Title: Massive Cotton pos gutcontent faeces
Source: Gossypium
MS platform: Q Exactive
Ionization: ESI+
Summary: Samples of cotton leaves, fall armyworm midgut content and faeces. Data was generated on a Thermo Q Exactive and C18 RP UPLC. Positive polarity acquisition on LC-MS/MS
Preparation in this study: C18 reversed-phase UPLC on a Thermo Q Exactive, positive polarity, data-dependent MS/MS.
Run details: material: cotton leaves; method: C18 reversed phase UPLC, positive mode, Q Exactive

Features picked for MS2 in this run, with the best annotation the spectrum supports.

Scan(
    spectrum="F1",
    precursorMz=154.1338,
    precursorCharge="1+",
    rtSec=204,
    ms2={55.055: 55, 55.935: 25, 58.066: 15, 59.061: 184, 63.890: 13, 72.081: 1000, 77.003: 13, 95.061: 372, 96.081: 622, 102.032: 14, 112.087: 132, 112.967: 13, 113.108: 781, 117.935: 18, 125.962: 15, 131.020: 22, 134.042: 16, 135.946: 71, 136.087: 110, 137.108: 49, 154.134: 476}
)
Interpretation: Composition C8H16N3+; not identified further.
Peak assignments: 55.055 = C4H7+ (loss of C4H9N3); 59.061 = C2H7N2+ (loss of C6H9N); 72.081 = C4H10N+ (loss of C4H6N2); 95.061 = C5H7N2+ (loss of C3H9N); 96.081 = C6H10N+ (loss of C2H6N2); 112.087 = C5H10N3+ (loss of C3H6); 113.108 = C6H13N2+ (loss of C2H3N); 137.108 = C8H13N2+ (loss of NH3); 154.134 = precursor

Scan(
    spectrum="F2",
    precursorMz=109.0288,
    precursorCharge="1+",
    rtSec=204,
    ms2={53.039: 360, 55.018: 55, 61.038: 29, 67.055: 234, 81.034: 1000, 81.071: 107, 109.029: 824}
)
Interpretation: Composition C6H5O2+; not identified further.
Possible structures (probability): 1,4-benzoquinone, O=C1C=CC(=O)C=C1 as [M+H]+, p=0.27; 5-Hydroxymethyl-2-furancarboxaldehyde, O=Cc1ccc(CO)o1 as [M+H-H2O]+, p=0.10; 1,2-Benzoquinone, O=C1C=CC=CC1=O as [M+H]+, p=0.06; other, p=0.57
Peak assignments: 53.039 = C4H5+ (loss of C2O2); 55.018 = C3H3O+ (loss of C3H2O); 81.034 = C5H5O+ (loss of CO); 109.029 = precursor

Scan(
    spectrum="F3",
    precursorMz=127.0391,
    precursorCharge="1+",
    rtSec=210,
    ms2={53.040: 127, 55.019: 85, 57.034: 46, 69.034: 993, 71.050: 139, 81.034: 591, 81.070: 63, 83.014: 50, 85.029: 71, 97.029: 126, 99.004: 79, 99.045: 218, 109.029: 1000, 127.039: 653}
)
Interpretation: Level 3: related to the [M+H-H2O]+ ion of Monomethyl glutaric acid, COC(=O)CCCC(=O)O, with -H2 (-2.0157 Da). Ion formula C6H7O3+. The link is tentative.
Peak assignments: 53.040 = C4H5+ (loss of C2H2O3); 55.019 = C3H3O+ (loss of C3H4O2); 57.034 = C3H5O+ (loss of C3H2O2); 69.034 = C4H5O+ (loss of C2H2O2); 71.050 = C4H7O+ (loss of C2O2); 81.034 = C5H5O+ (loss of CH2O2); 83.014 = C4H3O2+ (loss of C2H4O); 85.029 = C4H5O2+ (loss of C2H2O); 97.029 = C5H5O2+ (loss of CH2O); 99.045 = C5H7O2+ (loss of CO); 109.029 = C6H5O2+ (loss of H2O); 127.039 = precursor

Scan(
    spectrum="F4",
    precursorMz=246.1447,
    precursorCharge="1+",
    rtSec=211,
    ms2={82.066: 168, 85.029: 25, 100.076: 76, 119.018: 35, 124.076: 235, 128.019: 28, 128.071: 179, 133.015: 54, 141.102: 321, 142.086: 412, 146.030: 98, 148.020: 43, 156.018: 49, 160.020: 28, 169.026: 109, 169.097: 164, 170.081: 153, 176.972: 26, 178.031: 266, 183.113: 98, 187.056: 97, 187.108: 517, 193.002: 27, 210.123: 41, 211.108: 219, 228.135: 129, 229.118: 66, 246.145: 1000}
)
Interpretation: Ion C10H20N3O4+, likely [M+H]+ of C10H19N3O4; structure open. Likely class: Carboxylic acids and derivatives.
Peak assignments: 82.066 = C5H8N+; 85.029 = C4H5O2+; 100.076 = C5H10NO+; 124.076 = C7H10NO+; 128.071 = C6H10NO2+; 141.102 = C7H13N2O+; 142.086 = C7H12NO2+; 169.097 = C8H13N2O2+ (loss of C2H7NO2); 170.081 = C8H12NO3+ (loss of C2H8N2O); 183.113 = C9H15N2O2+ (loss of CH5NO2); 187.108 = C8H15N2O3+ (loss of C2H5NO); 211.108 = C10H15N2O3+ (loss of H2O + NH3); 228.135 = C10H18N3O3+ (loss of H2O); 229.118 = C10H17N2O4+ (loss of NH3); 246.145 = precursor

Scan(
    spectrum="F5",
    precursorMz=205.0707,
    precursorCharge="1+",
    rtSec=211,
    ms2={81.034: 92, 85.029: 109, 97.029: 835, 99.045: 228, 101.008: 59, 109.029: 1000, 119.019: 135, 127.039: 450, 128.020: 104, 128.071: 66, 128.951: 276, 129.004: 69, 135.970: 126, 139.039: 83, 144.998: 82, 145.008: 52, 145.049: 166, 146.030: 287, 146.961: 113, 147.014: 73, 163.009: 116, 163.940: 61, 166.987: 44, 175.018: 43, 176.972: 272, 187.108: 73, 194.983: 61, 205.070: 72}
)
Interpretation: Composition C8H13O6+; not identified further.
Possible structures for C8H12O6 [M+H]+ (probability): CC(=O)OCC1OC2OC2C(O)C1O, p=0.05; CC(=O)OC1C(O)C2COC(O2)C1O, p=0.04; CC(=O)OCC1(O)OC(CO)C2OC21, p=0.03; other, p=0.88
Peak assignments: 81.034 = C5H5O+; 85.029 = C4H5O2+; 97.029 = C5H5O2+; 99.045 = C5H7O2+; 109.029 = C6H5O2+ (loss of C2H8O4); 127.039 = C6H7O3+ (loss of C2H6O3); 139.039 = C7H7O3+ (loss of CH6O3); 145.049 = C6H9O4+ (loss of C2H4O2); 205.070 = precursor

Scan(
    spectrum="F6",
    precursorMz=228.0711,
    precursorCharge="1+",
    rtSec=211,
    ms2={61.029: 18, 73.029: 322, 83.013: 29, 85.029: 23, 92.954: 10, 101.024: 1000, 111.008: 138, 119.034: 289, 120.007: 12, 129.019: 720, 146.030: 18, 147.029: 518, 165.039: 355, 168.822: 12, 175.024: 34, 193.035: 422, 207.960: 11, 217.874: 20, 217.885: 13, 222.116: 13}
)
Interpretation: Ion C6H14NO8+, likely [M+NH4]+ of C6H10O8; structure open.
Possible structures for C6H10O8 [M+NH4]+ (probability): 5-formyloxy-2,3,4,5-tetrahydroxypentanoic acid, O=COC(O)C(O)C(O)C(O)C(=O)O, p=0.39; Mucic acid, O=C(O)C(O)C(O)C(O)C(O)C(=O)O, p=0.08; 3,4,5,5,6-pentahydroxyoxane-2-carboxylic acid, O=C(O)C1OC(O)C(O)(O)C(O)C1O, p=0.06; 3,3,4,5,6-pentahydroxyoxane-2-carboxylic acid, O=C(O)C1OC(O)C(O)C(O)C1(O)O, p=0.03; other, p=0.44
Peak assignments: 73.029 = C3H5O2+; 101.024 = C4H5O3+; 111.008 = C5H3O3+; 119.034 = C4H7O4+; 129.019 = C5H5O4+ (loss of CH9NO4); 147.029 = C5H7O5+ (loss of CH7NO3); 165.039 = C5H9O6+ (loss of CH5NO2); 193.035 = C6H9O7+ (loss of H2O + NH3)

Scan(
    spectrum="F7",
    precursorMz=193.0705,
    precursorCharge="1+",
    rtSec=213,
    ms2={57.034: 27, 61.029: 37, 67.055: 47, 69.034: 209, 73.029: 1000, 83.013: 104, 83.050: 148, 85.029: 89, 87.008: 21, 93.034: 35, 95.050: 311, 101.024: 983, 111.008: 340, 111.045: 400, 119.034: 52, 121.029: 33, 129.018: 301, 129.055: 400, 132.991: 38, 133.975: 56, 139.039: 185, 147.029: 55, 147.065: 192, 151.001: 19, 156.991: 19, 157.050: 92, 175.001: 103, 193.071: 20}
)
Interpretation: Composition C7H13O6+; not identified further.
Peak assignments: 67.055 = C5H7+; 69.034 = C4H5O+; 73.029 = C3H5O2+; 83.013 = C4H3O2+; 83.050 = C5H7O+; 85.029 = C4H5O2+; 95.050 = C6H7O+ (loss of CH6O5); 101.024 = C4H5O3+ (loss of C3H8O3); 111.008 = C5H3O3+ (loss of C2H10O3); 111.045 = C6H7O2+ (loss of CH6O4); 119.034 = C4H7O4+ (loss of C3H6O2); 129.018 = C5H5O4+ (loss of C2H8O2); 129.055 = C6H9O3+ (loss of CH2O2 + H2O); 139.039 = C7H7O3+ (loss of 3 H2O); 147.029 = C5H7O5+ (loss of C2H6O); 147.065 = C6H11O4+ (loss of CH2O2); 157.050 = C7H9O4+ (loss of 2 H2O); 193.071 = precursor

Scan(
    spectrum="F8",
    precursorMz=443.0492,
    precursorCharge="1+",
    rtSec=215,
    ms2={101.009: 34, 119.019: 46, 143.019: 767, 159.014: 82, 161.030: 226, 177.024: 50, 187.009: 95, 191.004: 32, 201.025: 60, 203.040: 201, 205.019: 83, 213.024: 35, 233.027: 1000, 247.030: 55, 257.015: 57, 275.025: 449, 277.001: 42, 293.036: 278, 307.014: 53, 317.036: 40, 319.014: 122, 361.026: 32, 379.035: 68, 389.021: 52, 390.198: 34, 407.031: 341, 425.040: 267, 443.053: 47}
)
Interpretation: Formula C14H9F3N8O4S ([M+H]+), rings plus double bonds: 13. No structure assigned.
Peak assignments: 161.030 = C4H6FN4S+; 379.035 = C13H6F3N8OS+ (loss of CH2O2 + H2O); 407.031 = C14H6F3N8O2S+ (loss of 2 H2O); 425.040 = C14H8F3N8O3S+ (loss of H2O); 443.053 = precursor

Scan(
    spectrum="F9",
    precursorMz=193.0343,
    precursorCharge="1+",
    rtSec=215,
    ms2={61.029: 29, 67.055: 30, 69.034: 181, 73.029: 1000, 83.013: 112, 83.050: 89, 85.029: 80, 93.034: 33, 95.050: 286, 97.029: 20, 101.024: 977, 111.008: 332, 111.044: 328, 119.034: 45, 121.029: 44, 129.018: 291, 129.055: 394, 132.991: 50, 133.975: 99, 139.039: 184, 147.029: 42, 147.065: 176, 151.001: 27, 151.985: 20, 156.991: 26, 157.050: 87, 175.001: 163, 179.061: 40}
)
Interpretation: Composition C6H9O7+; not identified further. Possibly formed in the source.
Peak assignments: 69.034 = C4H5O+; 73.029 = C3H5O2+; 83.013 = C4H3O2+; 85.029 = C4H5O2+; 101.024 = C4H5O3+ (loss of C2H4O4); 111.008 = C5H3O3+ (loss of CH6O4); 119.034 = C4H7O4+ (loss of C2H2O3); 129.018 = C5H5O4+ (loss of CH2O2 + H2O); 147.029 = C5H7O5+ (loss of CH2O2)

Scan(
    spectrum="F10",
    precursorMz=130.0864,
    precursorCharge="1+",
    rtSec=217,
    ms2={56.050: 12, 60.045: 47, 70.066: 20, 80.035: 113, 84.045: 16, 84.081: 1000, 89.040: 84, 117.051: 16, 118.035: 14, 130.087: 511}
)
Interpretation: Ion C6H12NO2+, likely [M+H]+ of C6H11NO2; structure open. Likely class: Carboxylic acids and derivatives.
Possible structures for C6H11NO2 [M+H]+ (probability): Pipecolic acid, O=C(O)C1CCCCN1, p=0.08; cycloleucine, NC1(C(=O)O)CCCC1, p=0.07; 2-(butylideneamino)acetic acid, CCCC=NCC(=O)O, p=0.06; N-Methyl-L-proline, CN1CCCC1C(=O)O, p=0.03; other, p=0.76
Peak assignments: 60.045 = C2H6NO+ (loss of C4H6O); 84.081 = C5H10N+ (loss of CH2O2); 130.087 = precursor

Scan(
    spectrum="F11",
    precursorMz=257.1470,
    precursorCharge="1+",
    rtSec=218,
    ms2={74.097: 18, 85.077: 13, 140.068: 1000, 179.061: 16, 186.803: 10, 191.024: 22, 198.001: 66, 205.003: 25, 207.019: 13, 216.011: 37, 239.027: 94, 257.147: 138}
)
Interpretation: Composition C10H22N2NaO4+; not identified further. Likely class: Carboxylic acids and derivatives.
Peak assignments: 140.068 = C5H11NNaO2+; 257.147 = precursor

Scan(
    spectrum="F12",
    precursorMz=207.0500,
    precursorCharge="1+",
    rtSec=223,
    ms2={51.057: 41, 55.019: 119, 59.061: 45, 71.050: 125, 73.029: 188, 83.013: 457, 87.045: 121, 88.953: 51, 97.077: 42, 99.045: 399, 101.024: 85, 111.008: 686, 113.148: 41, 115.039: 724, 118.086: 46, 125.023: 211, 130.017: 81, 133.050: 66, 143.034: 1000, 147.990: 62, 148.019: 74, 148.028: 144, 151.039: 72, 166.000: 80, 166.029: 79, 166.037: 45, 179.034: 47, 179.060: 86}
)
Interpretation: Composition C7H11O7+; not identified further.
Peak assignments: 55.019 = C3H3O+; 71.050 = C4H7O+; 73.029 = C3H5O2+; 83.013 = C4H3O2+; 87.045 = C4H7O2+; 99.045 = C5H7O2+; 101.024 = C4H5O3+; 111.008 = C5H3O3+ (loss of C2H8O4); 115.039 = C5H7O3+ (loss of C2H4O4); 125.023 = C6H5O3+ (loss of CH6O4); 133.050 = C5H9O4+ (loss of C2H2O3); 143.034 = C6H7O4+ (loss of CH2O2 + H2O)

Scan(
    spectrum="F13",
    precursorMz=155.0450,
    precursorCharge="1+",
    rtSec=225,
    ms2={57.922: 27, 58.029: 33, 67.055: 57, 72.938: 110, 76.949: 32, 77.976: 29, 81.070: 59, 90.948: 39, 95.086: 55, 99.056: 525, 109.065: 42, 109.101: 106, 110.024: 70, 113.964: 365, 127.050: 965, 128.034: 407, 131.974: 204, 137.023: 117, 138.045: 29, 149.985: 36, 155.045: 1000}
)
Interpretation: Ion C6H7N2O3+, likely [M+H]+ of C6H6N2O3; structure open.
Peak assignments: 67.055 = C5H7+ (loss of CN2O3); 99.056 = C4H7N2O+ (loss of C2O2); 110.024 = C5H4NO2+ (loss of CH3NO); 127.050 = C5H7N2O2+ (loss of CO); 128.034 = C5H6NO3+ (loss of HCN); 155.045 = precursor

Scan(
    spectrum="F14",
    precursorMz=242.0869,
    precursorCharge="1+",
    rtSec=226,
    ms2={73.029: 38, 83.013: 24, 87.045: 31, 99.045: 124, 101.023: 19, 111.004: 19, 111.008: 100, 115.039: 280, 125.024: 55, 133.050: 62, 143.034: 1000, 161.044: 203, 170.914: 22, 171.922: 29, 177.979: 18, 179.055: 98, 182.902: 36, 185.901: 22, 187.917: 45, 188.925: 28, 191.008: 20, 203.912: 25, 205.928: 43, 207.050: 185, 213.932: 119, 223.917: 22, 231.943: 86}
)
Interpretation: Ion C7H16NO8+, likely [M+NH4]+ of C7H12O8; structure open. Likely class: Organooxygen compounds.
Possible structures for C7H12O8 [M+NH4]+ (probability): 2,3,5-trihydroxy-4-methoxyhexanedioic acid, COC(C(O)C(=O)O)C(O)C(O)C(=O)O, p=0.05; O=COCC(O)C(O)C(O)C(O)C(=O)O (in silico), p=0.05; 2,3,4-trihydroxy-5-methoxyhexanedioic acid, COC(C(=O)O)C(O)C(O)C(O)C(=O)O (in silico), p=0.03; other, p=0.87
Peak assignments: 99.045 = C5H7O2+; 111.008 = C5H3O3+; 115.039 = C5H7O3+; 125.024 = C6H5O3+; 133.050 = C5H9O4+; 143.034 = C6H7O4+ (loss of CH9NO4); 161.044 = C6H9O5+ (loss of CH7NO3); 179.055 = C6H11O6+ (loss of CH5NO2)

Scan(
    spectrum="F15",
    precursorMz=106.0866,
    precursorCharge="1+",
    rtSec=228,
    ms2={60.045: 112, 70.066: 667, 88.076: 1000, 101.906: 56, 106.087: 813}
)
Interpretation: Composition C4H12NO2+; not identified further. Likely class: Organonitrogen compounds. Possibly formed in the source.
Peak assignments: 60.045 = C2H6NO+ (loss of C2H6O); 70.066 = C4H8N+ (loss of 2 H2O); 88.076 = C4H10NO+ (loss of H2O); 106.087 = precursor

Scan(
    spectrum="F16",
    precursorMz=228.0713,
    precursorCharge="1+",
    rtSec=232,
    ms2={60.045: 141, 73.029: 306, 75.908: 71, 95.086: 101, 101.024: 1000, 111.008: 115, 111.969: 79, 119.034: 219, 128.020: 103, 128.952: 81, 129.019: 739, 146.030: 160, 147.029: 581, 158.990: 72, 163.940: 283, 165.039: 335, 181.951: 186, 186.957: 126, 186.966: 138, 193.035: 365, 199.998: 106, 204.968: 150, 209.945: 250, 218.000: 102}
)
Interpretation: Ion C6H14NO8+, likely [M+NH4]+ of C6H10O8; structure open.
Possible structures for C6H10O8 [M+NH4]+ (probability): 5-formyloxy-2,3,4,5-tetrahydroxypentanoic acid, O=COC(O)C(O)C(O)C(O)C(=O)O, p=0.14; Mucic acid, O=C(O)C(O)C(O)C(O)C(O)C(=O)O, p=0.05; other, p=0.81
Peak assignments: 73.029 = C3H5O2+; 101.024 = C4H5O3+; 111.008 = C5H3O3+; 119.034 = C4H7O4+; 129.019 = C5H5O4+ (loss of CH9NO4); 147.029 = C5H7O5+ (loss of CH7NO3); 165.039 = C5H9O6+ (loss of CH5NO2); 193.035 = C6H9O7+ (loss of H2O + NH3)

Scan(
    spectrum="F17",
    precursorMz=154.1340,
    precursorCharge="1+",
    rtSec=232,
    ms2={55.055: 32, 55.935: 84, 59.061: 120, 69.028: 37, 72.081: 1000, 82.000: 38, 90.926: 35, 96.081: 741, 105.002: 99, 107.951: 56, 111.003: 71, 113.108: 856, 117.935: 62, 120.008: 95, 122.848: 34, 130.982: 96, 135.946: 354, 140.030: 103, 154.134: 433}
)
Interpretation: Composition C8H16N3+; not identified further.
Peak assignments: 59.061 = C2H7N2+ (loss of C6H9N); 72.081 = C4H10N+ (loss of C4H6N2); 96.081 = C6H10N+ (loss of C2H6N2); 113.108 = C6H13N2+ (loss of C2H3N); 154.134 = precursor

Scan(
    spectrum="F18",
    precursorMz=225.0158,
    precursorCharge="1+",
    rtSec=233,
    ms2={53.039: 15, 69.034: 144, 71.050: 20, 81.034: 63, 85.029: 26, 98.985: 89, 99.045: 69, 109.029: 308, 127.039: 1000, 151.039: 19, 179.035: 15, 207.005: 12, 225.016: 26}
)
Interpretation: Composition C6H10O7P+; not identified further.
Peak assignments: 69.034 = C4H5O+; 81.034 = C5H5O+; 98.985 = H4O4P+; 99.045 = C5H7O2+; 109.029 = C6H5O2+; 127.039 = C6H7O3+ (loss of H3PO4); 225.016 = precursor

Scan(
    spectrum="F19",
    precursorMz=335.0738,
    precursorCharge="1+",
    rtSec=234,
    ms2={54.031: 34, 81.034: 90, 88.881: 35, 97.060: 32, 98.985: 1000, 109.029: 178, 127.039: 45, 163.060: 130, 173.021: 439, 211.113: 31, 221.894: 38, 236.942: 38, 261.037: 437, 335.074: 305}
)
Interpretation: Ion C9H20O11P+, likely [M+H]+ of C9H19O11P; structure open. Likely class: Glycerophospholipids.
Possible structures for C9H19O11P [M+H]+ (probability): Glycerylphosphoinositol, O=P(O)(OCC(O)CO)OC1C(O)C(O)C(O)C(O)C1O, p=0.39; O=P(O)(OCC(O)CO)OC1OC(CO)C(O)C(O)C1O, p=0.04; O=P(O)(OC(CO)CO)OC1C(O)C(O)C(O)C(O)C1O (in silico), p=0.03; other, p=0.54
Peak assignments: 81.034 = C5H5O+; 98.985 = H4O4P+; 109.029 = C6H5O2+; 127.039 = C6H7O3+; 163.060 = C6H11O5+; 173.021 = C3H10O6P+; 335.074 = precursor

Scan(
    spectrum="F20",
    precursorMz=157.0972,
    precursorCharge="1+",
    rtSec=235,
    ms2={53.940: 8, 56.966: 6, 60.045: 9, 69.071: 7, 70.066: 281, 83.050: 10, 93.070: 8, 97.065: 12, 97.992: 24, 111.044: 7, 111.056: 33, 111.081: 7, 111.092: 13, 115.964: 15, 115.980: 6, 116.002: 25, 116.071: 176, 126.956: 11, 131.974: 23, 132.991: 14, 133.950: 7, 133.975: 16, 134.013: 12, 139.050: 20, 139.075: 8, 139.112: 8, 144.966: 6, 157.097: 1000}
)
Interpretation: Composition C7H13N2O2+; not identified further.
Peak assignments: 70.066 = C4H8N+ (loss of C3H5NO2); 97.065 = C6H9O+ (loss of CH4N2O); 111.056 = C5H7N2O+ (loss of C2H6O); 111.092 = C6H11N2+ (loss of CH2O2); 116.071 = C5H10NO2+ (loss of C2H3N); 157.097 = precursor

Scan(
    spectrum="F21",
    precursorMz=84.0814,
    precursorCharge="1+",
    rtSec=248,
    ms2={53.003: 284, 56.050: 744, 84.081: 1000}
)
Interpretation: Composition C5H10N+; not identified further.
Possible structures for C5H9N [M+H]+ (probability): Pentanenitrile, CCCCC#N, p=0.16; 2-methyl-3-methylideneazetidine, C=C1CNC1C, p=0.04; other, p=0.80
Peak assignments: 56.050 = C3H6N+ (loss of C2H4); 84.081 = precursor

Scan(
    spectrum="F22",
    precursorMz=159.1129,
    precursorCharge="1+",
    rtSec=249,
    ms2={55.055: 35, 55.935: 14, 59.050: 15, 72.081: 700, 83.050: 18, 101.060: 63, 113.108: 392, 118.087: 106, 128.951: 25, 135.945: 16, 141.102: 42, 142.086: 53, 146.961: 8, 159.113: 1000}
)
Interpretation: Ion C7H15N2O2+, likely [M+H]+ of C7H14N2O2; structure open. Likely class: Carboxylic acids and derivatives.
Possible structures for C7H14N2O2 [M+H]+ (probability): CC(=N)NC(C(=O)O)C(C)C (in silico), p=0.16; other, p=0.84
Peak assignments: 55.055 = C4H7+; 72.081 = C4H10N+ (loss of C3H5NO2); 101.060 = C5H9O2+ (loss of C2H6N2); 113.108 = C6H13N2+ (loss of CH2O2); 118.087 = C5H12NO2+ (loss of C2H3N); 141.102 = C7H13N2O+ (loss of H2O); 142.086 = C7H12NO2+ (loss of NH3); 159.113 = precursor
